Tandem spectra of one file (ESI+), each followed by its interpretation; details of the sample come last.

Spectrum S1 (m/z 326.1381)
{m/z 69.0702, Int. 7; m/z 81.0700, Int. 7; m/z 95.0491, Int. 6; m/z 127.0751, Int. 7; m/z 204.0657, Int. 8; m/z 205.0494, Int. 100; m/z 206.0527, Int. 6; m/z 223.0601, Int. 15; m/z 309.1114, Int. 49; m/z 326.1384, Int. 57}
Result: Composition C19H20NO4+; not identified further. RT 234 s.
Fragment ions: 326.1384: precursor | 309.1114: C19H17O4+ (loss of NH3) | 205.0494: C11H9O4+ | 204.0657: C11H10NO3+ | 127.0751: C7H11O2+ | 95.0491: C6H7O+ | 81.0700: C6H9+ | 69.0702: C5H9+

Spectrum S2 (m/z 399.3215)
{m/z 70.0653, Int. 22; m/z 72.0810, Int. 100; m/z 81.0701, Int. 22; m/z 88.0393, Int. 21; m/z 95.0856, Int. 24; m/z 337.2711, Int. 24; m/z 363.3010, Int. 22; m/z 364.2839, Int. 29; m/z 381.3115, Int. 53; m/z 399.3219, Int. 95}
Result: Ion formula probably C22H43N2O4+. Another ion of the same compound would help confirm this. RT 236 s.
Fragment ions: 399.3219: precursor | 381.3115: C22H41N2O3+ (loss of H2O) | 364.2839: C22H38NO3+ (loss of H2O + NH3) | 363.3010: C22H39N2O2+ (loss of 2 H2O) | 95.0856: C7H11+ | 88.0393: C3H6NO2+ | 81.0701: C6H9+ | 72.0810: C4H10N+ | 70.0653: C4H8N+

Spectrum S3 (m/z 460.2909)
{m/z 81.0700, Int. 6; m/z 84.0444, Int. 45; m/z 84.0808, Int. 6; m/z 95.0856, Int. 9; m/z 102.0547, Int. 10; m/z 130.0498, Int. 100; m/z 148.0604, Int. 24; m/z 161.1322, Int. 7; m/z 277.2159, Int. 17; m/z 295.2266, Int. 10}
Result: C23H42NO8+; most likely C23H41NO8 as [M+H]+. No structure assigned. RT 238 s.
Fragment ions: 295.2266: C18H31O3+ | 277.2159: C18H29O2+ | 161.1322: C12H17+ | 148.0604: C5H10NO4+ | 130.0498: C5H8NO3+ | 102.0547: C4H8NO2+ | 95.0856: C7H11+ | 84.0808: C5H10N+ | 84.0444: C4H6NO+ | 81.0700: C6H9+

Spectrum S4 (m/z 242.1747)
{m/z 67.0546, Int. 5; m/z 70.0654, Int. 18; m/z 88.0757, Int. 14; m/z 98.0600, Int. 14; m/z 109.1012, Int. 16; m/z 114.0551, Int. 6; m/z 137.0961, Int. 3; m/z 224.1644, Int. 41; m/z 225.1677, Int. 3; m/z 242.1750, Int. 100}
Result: Composition C13H24NO3+; not identified further. RT 238 s.
Fragment ions: 242.1750: precursor | 224.1644: C13H22NO2+ (loss of H2O) | 137.0961: C9H13O+ | 114.0551: C5H8NO2+ | 109.1012: C8H13+ | 98.0600: C5H8NO+ | 88.0757: C4H10NO+ | 70.0654: C4H8N+ | 67.0546: C5H7+

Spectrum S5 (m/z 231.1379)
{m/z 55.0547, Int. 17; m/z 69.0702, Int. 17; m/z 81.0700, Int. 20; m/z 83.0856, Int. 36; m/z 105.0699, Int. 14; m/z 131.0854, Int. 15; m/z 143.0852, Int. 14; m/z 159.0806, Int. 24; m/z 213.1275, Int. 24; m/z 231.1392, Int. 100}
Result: Composition C15H19O2+; not identified further. RT 239 s.
Fragment ions: 231.1392: precursor | 213.1275: C15H17O+ (loss of H2O) | 159.0806: C11H11O+ (loss of C4H8O) | 143.0852: C11H11+ (loss of C4H8O2) | 131.0854: C10H11+ | 105.0699: C8H9+ | 83.0856: C6H11+ | 81.0700: C6H9+ | 69.0702: C5H9+ | 55.0547: C4H7+

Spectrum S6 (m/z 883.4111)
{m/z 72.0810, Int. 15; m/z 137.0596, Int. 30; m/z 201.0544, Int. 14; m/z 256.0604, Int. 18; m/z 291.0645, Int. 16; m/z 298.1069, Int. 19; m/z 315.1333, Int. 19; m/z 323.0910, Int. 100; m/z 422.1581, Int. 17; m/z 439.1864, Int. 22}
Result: Unassigned. RT 239 s.

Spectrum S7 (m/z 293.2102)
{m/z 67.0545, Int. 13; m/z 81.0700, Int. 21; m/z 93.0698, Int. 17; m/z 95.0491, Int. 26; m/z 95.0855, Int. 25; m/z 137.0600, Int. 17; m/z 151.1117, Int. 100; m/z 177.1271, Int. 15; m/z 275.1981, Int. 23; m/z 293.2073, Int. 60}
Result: Unknown. RT 240 s.

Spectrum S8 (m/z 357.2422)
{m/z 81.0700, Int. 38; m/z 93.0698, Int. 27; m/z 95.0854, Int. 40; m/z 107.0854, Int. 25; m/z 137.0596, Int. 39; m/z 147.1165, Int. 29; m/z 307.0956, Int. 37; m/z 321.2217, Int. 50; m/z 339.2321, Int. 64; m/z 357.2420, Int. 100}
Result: Formula only (level 4): ion C23H33O3+; adduct uncertain. RT 240 s.
Fragment ions: 357.2420: precursor | 339.2321: C23H31O2+ (loss of H2O) | 321.2217: C23H29O+ (loss of 2 H2O) | 147.1165: C11H15+ | 137.0596: C8H9O2+ | 107.0854: C8H11+ | 95.0854: C7H11+ | 93.0698: C7H9+ | 81.0700: C6H9+

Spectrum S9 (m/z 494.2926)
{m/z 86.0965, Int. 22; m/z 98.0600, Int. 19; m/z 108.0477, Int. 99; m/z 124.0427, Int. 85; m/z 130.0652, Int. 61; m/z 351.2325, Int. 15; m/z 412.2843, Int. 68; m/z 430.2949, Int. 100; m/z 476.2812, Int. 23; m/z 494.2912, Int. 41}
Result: C27H44NO5S+; most likely C27H43NO5S as [M+H]+. No structure assigned. RT 240 s.
Fragment ions: 494.2912: precursor | 476.2812: C27H42NO4S+ (loss of H2O) | 430.2949: C26H40NO4+ (loss of CH4OS) | 412.2843: C26H38NO3+ (loss of CH6O2S) | 351.2325: C24H31O2+ | 130.0652: C9H8N+ | 124.0427: C3H10NO2S+ | 108.0477: C3H10NOS+ | 98.0600: C5H8NO+ | 86.0965: C5H12N+
Possible structures for C27H43NO5S [M+H]+ (probability): CC(CCC(=O)NCCS(C)=O)C1CCC2C3C(=O)CC4CC(O)CCC4(C)C3CC(=O)C12C (in silico), p=13% | something else, p=87%

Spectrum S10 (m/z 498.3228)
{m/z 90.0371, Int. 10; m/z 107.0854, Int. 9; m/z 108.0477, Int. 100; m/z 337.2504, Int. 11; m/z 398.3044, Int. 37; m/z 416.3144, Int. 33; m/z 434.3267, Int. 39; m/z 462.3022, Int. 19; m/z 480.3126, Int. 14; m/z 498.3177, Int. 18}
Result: C27H48NO5S+; most likely C27H47NO5S as [M+H]+. No structure assigned. RT 241 s.
Fragment ions: 480.3126: C27H46NO4S+ (loss of H2O) | 462.3022: C27H44NO3S+ (loss of 2 H2O) | 434.3267: C26H44NO4+ (loss of CH4OS) | 416.3144: C26H42NO3+ (loss of CH6O2S) | 398.3044: C26H40NO2+ | 108.0477: C3H10NOS+ | 107.0854: C8H11+ | 90.0371: C3H8NS+
Possible structures for C27H47NO5S [M+H]+ (probability): CC(CCC(=O)NCCS(C)=O)C1CCC2C3C(O)CC4CC(O)CCC4(C)C3CC(O)C12C, p=19% | CC(CCC(=O)NCCS(C)=O)C1CCC2C3C(O)C(O)C4CC(O)CCC4(C)C3CCC12C (in silico), p=11% | something else, p=70%

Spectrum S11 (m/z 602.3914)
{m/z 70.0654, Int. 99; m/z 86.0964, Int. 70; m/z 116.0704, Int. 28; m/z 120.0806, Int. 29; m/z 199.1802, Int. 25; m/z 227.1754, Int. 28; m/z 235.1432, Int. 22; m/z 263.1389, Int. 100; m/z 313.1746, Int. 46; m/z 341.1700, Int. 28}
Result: C32H52N5O6+; most likely C32H51N5O6 as [M+H]+. No structure assigned. RT 243 s.
Fragment ions: 341.1700: C16H25N2O6+ | 263.1389: C14H19N2O3+ | 235.1432: C13H19N2O2+ | 227.1754: C12H23N2O2+ | 199.1802: C11H23N2O+ | 120.0806: C8H10N+ | 116.0704: C5H10NO2+ | 86.0964: C5H12N+ | 70.0654: C4H8N+

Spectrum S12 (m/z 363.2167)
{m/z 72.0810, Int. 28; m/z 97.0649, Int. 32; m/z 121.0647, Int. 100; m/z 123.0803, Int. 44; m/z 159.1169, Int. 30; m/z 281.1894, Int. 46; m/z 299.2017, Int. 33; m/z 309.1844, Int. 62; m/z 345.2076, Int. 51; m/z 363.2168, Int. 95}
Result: C21H31O5+; most likely C21H30O5 as [M+H]+. No structure assigned. RT 245 s.
Fragment ions: 363.2168: precursor | 309.1844: C21H25O2+ (loss of 3 H2O) | 299.2017: C20H27O2+ (loss of CH2O2 + H2O) | 281.1894: C20H25O+ (loss of CH6O4) | 159.1169: C12H15+ | 123.0803: C8H11O+ | 121.0647: C8H9O+ | 97.0649: C6H9O+
Possible structures for C21H30O5 [M+H]+ (probability): 18-hydroxycorticosterone, CC12CCC(=O)C=C1CCC1C2C(O)CC2(CO)C(C(=O)CO)CCC12, p=24% | CC12CCC(=O)C=C1CCC1C2C(O)CC2(C)C(C(O)C(=O)O)CCC12, p=12% | CC12CCC(=O)C=C1CCC1C3CCC(O)(C(=O)CO)C3(C)CCC12O, p=11% | Hydrocortisone, CC12CCC(=O)C=C1CCC1C2C(O)CC2(C)C1CCC2(O)C(=O)CO, p=9% | 6-Hydroxycorticosterone, CC12CCC(=O)C=C1C(O)CC1C2C(O)CC2(C)C(C(=O)CO)CCC12, p=6% | something else, p=38%

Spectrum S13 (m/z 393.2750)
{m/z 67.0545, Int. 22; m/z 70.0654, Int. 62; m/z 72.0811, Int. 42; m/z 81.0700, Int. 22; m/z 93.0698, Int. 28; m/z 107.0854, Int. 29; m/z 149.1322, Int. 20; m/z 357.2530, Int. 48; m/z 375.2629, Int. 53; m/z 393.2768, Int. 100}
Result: Ion formula probably C22H37N2O4+. RT 245 s.
Fragment ions: 393.2768: precursor | 375.2629: C22H35N2O3+ (loss of H2O) | 357.2530: C22H33N2O2+ (loss of 2 H2O) | 149.1322: C11H17+ | 107.0854: C8H11+ | 93.0698: C7H9+ | 81.0700: C6H9+ | 72.0811: C4H10N+ | 70.0654: C4H8N+ | 67.0545: C5H7+

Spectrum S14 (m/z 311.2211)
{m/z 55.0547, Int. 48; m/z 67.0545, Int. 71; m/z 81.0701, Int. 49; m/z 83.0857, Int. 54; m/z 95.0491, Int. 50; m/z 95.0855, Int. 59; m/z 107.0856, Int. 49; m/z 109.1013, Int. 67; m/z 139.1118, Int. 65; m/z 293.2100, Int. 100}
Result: Composition C18H31O4+; not identified further. RT 245 s.
Fragment ions: 293.2100: C18H29O3+ (loss of H2O) | 139.1118: C9H15O+ | 109.1013: C8H13+ | 107.0856: C8H11+ | 95.0855: C7H11+ | 95.0491: C6H7O+ | 83.0857: C6H11+ | 81.0701: C6H9+ | 67.0545: C5H7+ | 55.0547: C4H7+

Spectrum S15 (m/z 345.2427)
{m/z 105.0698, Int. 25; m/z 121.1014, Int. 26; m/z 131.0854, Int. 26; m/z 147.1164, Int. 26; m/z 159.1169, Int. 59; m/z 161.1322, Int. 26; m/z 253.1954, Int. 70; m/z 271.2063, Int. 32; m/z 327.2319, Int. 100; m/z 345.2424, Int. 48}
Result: Composition C22H33O3+; not identified further. RT 245 s.
Fragment ions: 345.2424: precursor | 327.2319: C22H31O2+ (loss of H2O) | 271.2063: C19H27O+ (loss of C3H6O2) | 253.1954: C19H25+ (loss of C3H8O3) | 161.1322: C12H17+ | 159.1169: C12H15+ | 147.1164: C11H15+ | 131.0854: C10H11+ | 121.1014: C9H13+ | 105.0698: C8H9+
Possible structures (probability): Dinorhyocholic acid, CC(C(=O)O)C1CCC2C3C(O)C(O)C4CC(O)CCC4(C)C3CCC12C as [M+H-2H2O]+, p=17% | CC1C(=O)OC2CC3C4CCC5CC6OC6CC5(C)C4CCC3(C)C21 as [M+H]+, p=9% | CC1C(=O)OC2CC3C4CCC5CC(O)C(O)CC5(C)C4CCC3(C)C21 as [M+H-H2O]+, p=7% | CC(C(=O)O)C1CCC2C3CC(=O)C45CC4CCC5(C)C3CCC12C as [M+H]+, p=4% | CC1C(=O)OC2CC3C4CCC5CC(=O)CCC5(C)C4CCC3(C)C21 as [M+H]+, p=4% | something else, p=59%

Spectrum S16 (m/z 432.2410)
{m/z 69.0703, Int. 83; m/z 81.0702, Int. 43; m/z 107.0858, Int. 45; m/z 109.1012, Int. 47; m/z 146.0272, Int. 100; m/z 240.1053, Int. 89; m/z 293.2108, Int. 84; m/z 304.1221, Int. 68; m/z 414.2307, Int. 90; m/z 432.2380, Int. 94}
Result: Unknown. RT 247 s.

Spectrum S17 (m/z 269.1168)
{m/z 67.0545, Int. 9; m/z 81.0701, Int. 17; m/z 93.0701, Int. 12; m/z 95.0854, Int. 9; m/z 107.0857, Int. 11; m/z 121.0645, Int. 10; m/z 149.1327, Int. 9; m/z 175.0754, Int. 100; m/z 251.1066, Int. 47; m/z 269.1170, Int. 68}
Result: Composition C17H17O3+; not identified further. RT 248 s.
Fragment ions: 269.1170: precursor | 251.1066: C17H15O2+ (loss of H2O) | 175.0754: C11H11O2+ (loss of C6H6O) | 121.0645: C8H9O+ | 107.0857: C8H11+ | 95.0854: C7H11+ | 93.0701: C7H9+ | 81.0701: C6H9+ | 67.0545: C5H7+

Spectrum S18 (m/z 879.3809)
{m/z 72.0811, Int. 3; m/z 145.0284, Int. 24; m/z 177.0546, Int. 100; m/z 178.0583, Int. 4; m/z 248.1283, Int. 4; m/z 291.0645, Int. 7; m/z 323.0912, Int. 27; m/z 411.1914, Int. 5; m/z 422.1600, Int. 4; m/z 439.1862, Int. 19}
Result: Unknown. RT 248 s.

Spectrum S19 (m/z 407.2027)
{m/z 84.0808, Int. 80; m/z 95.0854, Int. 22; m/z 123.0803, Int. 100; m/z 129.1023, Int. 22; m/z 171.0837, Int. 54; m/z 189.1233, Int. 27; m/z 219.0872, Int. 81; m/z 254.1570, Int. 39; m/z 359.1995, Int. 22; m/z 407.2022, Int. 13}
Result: C18H35N2O4S2+; most likely C18H34N2O4S2 as [M+H]+. No structure assigned. RT 249 s.
Fragment ions: 407.2022: precursor | 359.1995: C17H31N2O4S+ (loss of CH4S) | 254.1570: C14H24NOS+ | 219.0872: C10H19OS2+ | 189.1233: C8H17N2O3+ | 171.0837: C9H15OS+ | 129.1023: C6H13N2O+ | 123.0803: C8H11O+ | 95.0854: C7H11+ | 84.0808: C5H10N+
Possible structures for C18H34N2O4S2 [M+H]+ (probability): CSCCC(CCCCC(=O)NCCCCC(NC(C)=O)C(=O)O)SC (in silico), p=12% | something else, p=88%

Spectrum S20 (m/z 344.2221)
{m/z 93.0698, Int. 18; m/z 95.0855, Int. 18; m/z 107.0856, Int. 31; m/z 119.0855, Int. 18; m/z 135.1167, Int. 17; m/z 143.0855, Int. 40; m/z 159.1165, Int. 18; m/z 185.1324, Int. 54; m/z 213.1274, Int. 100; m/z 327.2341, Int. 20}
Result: Composition C21H30NO3+; not identified further. RT 250 s.
Fragment ions: 213.1274: C15H17O+ | 185.1324: C14H17+ | 159.1165: C12H15+ | 143.0855: C11H11+ | 135.1167: C10H15+ | 119.0855: C9H11+ | 107.0856: C8H11+ | 95.0855: C7H11+ | 93.0698: C7H9+

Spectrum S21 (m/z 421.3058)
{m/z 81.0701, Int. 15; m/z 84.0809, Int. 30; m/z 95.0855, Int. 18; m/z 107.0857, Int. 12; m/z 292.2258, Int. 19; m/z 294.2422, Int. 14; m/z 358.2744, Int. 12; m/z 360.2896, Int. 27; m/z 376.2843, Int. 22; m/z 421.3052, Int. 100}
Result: C24H41N2O4+; most likely C24H40N2O4 as [M+H]+. No structure assigned. RT 250 s.
Fragment ions: 421.3052: precursor | 376.2843: C23H38NO3+ (loss of CH3NO) | 360.2896: C23H38NO2+ (loss of CH3NO2) | 358.2744: C23H36NO2+ (loss of CH5NO2) | 294.2422: C18H32NO2+ | 292.2258: C18H30NO2+ | 107.0857: C8H11+ | 95.0855: C7H11+ | 84.0809: C5H10N+ | 81.0701: C6H9+

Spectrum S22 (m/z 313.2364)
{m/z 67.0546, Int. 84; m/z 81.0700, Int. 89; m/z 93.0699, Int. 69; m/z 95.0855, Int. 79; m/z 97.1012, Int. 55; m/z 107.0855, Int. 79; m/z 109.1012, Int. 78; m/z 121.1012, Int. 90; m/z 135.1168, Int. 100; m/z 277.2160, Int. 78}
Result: Composition C18H33O4+; not identified further. RT 252 s.
Fragment ions: 277.2160: C18H29O2+ (loss of 2 H2O) | 135.1168: C10H15+ | 121.1012: C9H13+ | 109.1012: C8H13+ | 107.0855: C8H11+ | 97.1012: C7H13+ | 95.0855: C7H11+ | 93.0699: C7H9+ | 81.0700: C6H9+ | 67.0546: C5H7+

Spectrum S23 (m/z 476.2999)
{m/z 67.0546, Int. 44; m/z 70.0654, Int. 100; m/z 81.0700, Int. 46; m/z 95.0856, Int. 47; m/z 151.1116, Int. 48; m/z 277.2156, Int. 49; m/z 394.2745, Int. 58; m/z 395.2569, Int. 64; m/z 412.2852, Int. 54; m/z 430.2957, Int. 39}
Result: C27H42NO6+; most likely C27H41NO6 as [M+H]+. No structure assigned. Class: Carboxylic acids and derivatives. RT 252 s.
Fragment ions: 430.2957: C26H40NO4+ (loss of CH2O2) | 412.2852: C26H38NO3+ (loss of CH2O2 + H2O) | 395.2569: C26H35O3+ (loss of CH7NO3) | 394.2745: C26H36NO2+ (loss of CH6O4) | 277.2156: C18H29O2+ | 151.1116: C10H15O+ | 95.0856: C7H11+ | 81.0700: C6H9+ | 70.0654: C4H8N+ | 67.0546: C5H7+

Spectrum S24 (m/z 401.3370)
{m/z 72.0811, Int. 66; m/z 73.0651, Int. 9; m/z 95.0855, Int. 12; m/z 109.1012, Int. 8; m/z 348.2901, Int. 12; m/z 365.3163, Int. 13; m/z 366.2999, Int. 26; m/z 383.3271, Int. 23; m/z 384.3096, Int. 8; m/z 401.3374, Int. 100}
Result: C22H45N2O4+; most likely C22H44N2O4 as [M+H]+. No structure assigned. RT 253 s.
Fragment ions: 401.3374: precursor | 384.3096: C22H42NO4+ (loss of NH3) | 383.3271: C22H43N2O3+ (loss of H2O) | 366.2999: C22H40NO3+ (loss of H2O + NH3) | 365.3163: C22H41N2O2+ (loss of 2 H2O) | 348.2901: C22H38NO2+ (loss of 2 H2O + NH3) | 109.1012: C8H13+ | 95.0855: C7H11+ | 73.0651: C4H9O+ | 72.0811: C4H10N+

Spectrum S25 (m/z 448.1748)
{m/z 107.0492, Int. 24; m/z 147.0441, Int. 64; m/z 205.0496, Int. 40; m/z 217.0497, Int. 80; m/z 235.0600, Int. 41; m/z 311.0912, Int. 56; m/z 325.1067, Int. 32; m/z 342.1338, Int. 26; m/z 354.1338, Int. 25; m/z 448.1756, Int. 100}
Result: C26H26NO6+; most likely C26H25NO6 as [M+H]+. No structure assigned. RT 253 s.
Fragment ions: 448.1756: precursor | 354.1338: C20H20NO5+ (loss of C6H6O) | 342.1338: C19H20NO5+ | 325.1067: C19H17O5+ | 311.0912: C18H15O5+ | 235.0600: C12H11O5+ | 217.0497: C12H9O4+ | 205.0496: C11H9O4+ | 147.0441: C9H7O2+ | 107.0492: C7H7O+

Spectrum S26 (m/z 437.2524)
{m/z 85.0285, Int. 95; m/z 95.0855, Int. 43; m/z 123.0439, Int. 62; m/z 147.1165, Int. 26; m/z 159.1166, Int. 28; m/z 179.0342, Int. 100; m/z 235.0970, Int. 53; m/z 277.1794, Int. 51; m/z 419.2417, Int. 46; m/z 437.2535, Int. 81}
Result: Formula only (level 4): ion C24H37O7+; adduct uncertain. RT 255 s.
Fragment ions: 437.2535: precursor | 419.2417: C24H35O6+ (loss of H2O) | 277.1794: C17H25O3+ | 235.0970: C13H15O4+ | 179.0342: C9H7O4+ | 159.1166: C12H15+ | 147.1165: C11H15+ | 123.0439: C7H7O2+ | 95.0855: C7H11+ | 85.0285: C4H5O2+

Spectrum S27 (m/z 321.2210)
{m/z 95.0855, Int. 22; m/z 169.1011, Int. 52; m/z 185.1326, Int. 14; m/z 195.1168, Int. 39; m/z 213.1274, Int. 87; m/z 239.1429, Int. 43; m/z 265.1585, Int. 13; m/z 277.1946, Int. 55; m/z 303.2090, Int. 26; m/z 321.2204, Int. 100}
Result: Ion formula probably C23H29O+. RT 255 s.
Fragment ions: 321.2204: precursor | 277.1946: C21H25+ (loss of C2H4O) | 265.1585: C19H21O+ (loss of C4H8) | 239.1429: C17H19O+ (loss of C6H10) | 213.1274: C15H17O+ | 195.1168: C15H15+ | 185.1326: C14H17+ | 169.1011: C13H13+ | 95.0855: C7H11+

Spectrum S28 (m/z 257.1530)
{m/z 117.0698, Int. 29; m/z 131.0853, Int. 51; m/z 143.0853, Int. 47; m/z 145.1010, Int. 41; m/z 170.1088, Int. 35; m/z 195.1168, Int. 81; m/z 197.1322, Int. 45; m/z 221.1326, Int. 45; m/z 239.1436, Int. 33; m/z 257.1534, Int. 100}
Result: Composition C17H21O2+; not identified further. RT 256 s.
Fragment ions: 257.1534: precursor | 239.1436: C17H19O+ (loss of H2O) | 221.1326: C17H17+ (loss of 2 H2O) | 197.1322: C15H17+ (loss of C2H4O2) | 195.1168: C15H15+ (loss of C2H6O2) | 170.1088: C13H14+• | 145.1010: C11H13+ | 143.0853: C11H11+ | 131.0853: C10H11+ | 117.0698: C9H9+

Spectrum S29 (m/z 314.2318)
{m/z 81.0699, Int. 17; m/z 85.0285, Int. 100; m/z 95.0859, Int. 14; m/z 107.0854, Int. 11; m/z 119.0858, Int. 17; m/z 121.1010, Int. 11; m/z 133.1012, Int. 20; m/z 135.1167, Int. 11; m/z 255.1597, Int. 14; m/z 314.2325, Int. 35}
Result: [M+H]+ of CAR 10:1, C17H31NO4 (rule-based lipid annotation). RT 256 s.
Fragment ions: 314.2325: precursor | 255.1597: C14H23O4+ (loss of C3H9N) | 135.1167: C10H15+ | 133.1012: C10H13+ | 121.1010: C9H13+ | 119.0858: C9H11+ | 107.0854: C8H11+ | 95.0859: C7H11+ | 85.0285: C4H5O2+ | 81.0699: C6H9+

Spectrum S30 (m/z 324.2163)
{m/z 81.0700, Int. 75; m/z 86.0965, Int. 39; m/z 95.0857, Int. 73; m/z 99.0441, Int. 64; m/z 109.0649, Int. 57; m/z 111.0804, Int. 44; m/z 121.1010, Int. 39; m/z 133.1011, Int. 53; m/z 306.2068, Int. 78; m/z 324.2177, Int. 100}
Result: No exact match. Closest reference: 1-methyl-4-(6-methylhept-5-en-2-yl)-2,3-dioxabicyclo[2.2.2]oct-5-ene, CC(C)=CCCC(C)C12C=CC(C)(CC1)OO2 ([M+H]+ 237.1849), shifted by +87.0320 (+C3H5NO2). 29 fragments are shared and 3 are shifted. That gives C18H29NO4 ([M+H]+). Treat the relationship as a lead only. RT 259 s.
Fragment ions: 324.2177: precursor | 306.2068: C18H28NO3+ (loss of H2O) | 133.1011: C10H13+ | 121.1010: C9H13+ | 111.0804: C7H11O+ | 95.0857: C7H11+ | 81.0700: C6H9+

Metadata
Sample origin: Homo sapiens
Instrument: Q Exactive
Preparation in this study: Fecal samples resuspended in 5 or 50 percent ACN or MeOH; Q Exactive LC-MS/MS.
Material: feces
Extract: 50% methanol
Dataset: Fecal characterization test dataset
